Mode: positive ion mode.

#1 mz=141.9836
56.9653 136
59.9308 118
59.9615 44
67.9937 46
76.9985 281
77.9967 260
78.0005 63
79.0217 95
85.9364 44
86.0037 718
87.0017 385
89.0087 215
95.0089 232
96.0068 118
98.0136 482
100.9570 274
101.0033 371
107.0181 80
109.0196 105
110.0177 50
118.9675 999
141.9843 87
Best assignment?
No annotation. Observed at 8.6 min.

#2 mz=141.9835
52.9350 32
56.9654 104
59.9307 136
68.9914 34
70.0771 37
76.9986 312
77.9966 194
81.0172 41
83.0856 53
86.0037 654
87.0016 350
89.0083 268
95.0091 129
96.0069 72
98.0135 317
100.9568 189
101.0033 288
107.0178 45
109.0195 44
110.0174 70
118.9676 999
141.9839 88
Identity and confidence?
Not annotated. Observed at 8.7 min.

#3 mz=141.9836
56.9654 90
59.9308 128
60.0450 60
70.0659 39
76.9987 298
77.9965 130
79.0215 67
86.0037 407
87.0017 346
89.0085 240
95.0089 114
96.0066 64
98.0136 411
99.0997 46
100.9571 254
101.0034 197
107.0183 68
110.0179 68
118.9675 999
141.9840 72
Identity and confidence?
No annotation. Observed at 8.8 min.

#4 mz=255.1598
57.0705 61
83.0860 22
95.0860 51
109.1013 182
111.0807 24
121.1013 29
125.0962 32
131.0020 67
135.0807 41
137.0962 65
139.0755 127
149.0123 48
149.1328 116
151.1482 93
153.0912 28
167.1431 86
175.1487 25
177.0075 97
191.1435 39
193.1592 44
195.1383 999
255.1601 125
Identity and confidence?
Fragments: 195.1383 C12H19O2+, 167.1431 C11H19O+, 151.1482 C11H19+, 149.1328 C11H17+, 139.0755 C8H11O2+, 109.1013 C8H13+. Likely formula C14H22O4 ([M+H]+, ion C14H23O4+). Estimated probability 0.90. Observed at 8.8 min.

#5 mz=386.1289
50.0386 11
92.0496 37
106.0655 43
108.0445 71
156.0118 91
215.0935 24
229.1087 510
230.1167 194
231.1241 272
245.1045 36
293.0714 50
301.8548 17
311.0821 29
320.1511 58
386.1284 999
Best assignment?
Level 3: related to the [M+H]+ ion of Sulfapyrazole, Cc1cc(NS(=O)(=O)c2ccc(N)cc2)n(-c2ccccc2)n1, with +C2H3NO (+57.0215 Da). Ion C18H20N5O3S+, neutral C18H19N5O3S. The link is tentative. Observed at 9.7 min.

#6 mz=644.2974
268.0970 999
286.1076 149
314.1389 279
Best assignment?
The ion is C36H42N3O8+. This ion alone may not settle the call. Estimated probability 0.96. Observed at 10.1 min.

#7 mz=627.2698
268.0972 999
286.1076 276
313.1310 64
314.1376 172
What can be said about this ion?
Assigned ions: 286.1076 C16H16NO4+, 268.0972 C16H14NO3+. The ion is C36H39N2O8+. Estimated probability 0.99. Observed at 10.1 min.
Chance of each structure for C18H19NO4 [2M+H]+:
  Coumarin 314, CCOC(=O)c1cc2cc3c4c(c2oc1=O)CCCN4CCC3, p=0.30
  other, p=0.70

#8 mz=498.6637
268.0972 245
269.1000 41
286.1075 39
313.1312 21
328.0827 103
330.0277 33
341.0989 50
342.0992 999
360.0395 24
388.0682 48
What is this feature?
Unknown. Observed at 10.1 min.

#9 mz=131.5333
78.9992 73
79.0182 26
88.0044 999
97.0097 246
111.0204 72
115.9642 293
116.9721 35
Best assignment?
Not annotated. Observed at 10.1 min.

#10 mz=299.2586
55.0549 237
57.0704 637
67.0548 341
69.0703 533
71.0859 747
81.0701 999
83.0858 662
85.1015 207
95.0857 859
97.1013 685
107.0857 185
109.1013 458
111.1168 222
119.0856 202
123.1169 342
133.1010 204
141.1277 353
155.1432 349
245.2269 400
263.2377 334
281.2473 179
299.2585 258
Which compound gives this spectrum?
Fragment formulas: 95.0857 C7H11+, 81.0701 C6H9+, 71.0859 C5H11+. Likely formula C18H34O3 ([M+H]+, ion C18H35O3+). Estimated probability 0.84. Observed at 10.8 min.
Chance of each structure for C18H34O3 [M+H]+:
  9-Oxooctadecanoic acid, CCCCCCCCCC(=O)CCCCCCCC(=O)O, p=0.46
  10-Oxooctadecanoic acid, CCCCCCCCC(=O)CCCCCCCCC(=O)O, p=0.05
  FA 18:1+1O, CCCCCCCCC1OC1CCCCCCCC(=O)O, p=0.04
  other, p=0.45

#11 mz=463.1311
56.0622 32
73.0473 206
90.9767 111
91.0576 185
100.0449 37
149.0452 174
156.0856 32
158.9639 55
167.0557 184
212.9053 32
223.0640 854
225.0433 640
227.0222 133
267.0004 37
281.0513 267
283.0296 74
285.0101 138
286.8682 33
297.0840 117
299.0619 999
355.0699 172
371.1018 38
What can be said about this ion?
C23H25F3N2O5S, [M+H-2H2O]+, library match (level 2). SMILES CC1CN(c2ccc(OC(F)(F)F)cc2)CC(C)N1S(=O)(=O)c1cccc2c1CC(C(=O)O)C2. Observed at 11.6 min.

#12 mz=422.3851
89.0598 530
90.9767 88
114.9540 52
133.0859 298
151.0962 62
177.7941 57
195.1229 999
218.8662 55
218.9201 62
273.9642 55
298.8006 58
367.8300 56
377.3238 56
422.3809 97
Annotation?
Likely formula C23H48O5 ([M+NH4]+, ion C23H52NO5+). Estimated probability 0.90. Observed at 11.7 min.
Chance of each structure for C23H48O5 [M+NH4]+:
  2-[2-[2-(2-pentadecoxyethoxy)ethoxy]ethoxy]ethanol, CCCCCCCCCCCCCCCOCCOCCOCCOCCO, p=0.48
  other, p=0.52

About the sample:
MS platform: Q Exactive
Preparation in this study: Pull-down with NQO1 and mouse liver extracts; non-targeted LC-MS/MS on Q Exactive.
Sample metadata: run type: pooled QC
Dataset: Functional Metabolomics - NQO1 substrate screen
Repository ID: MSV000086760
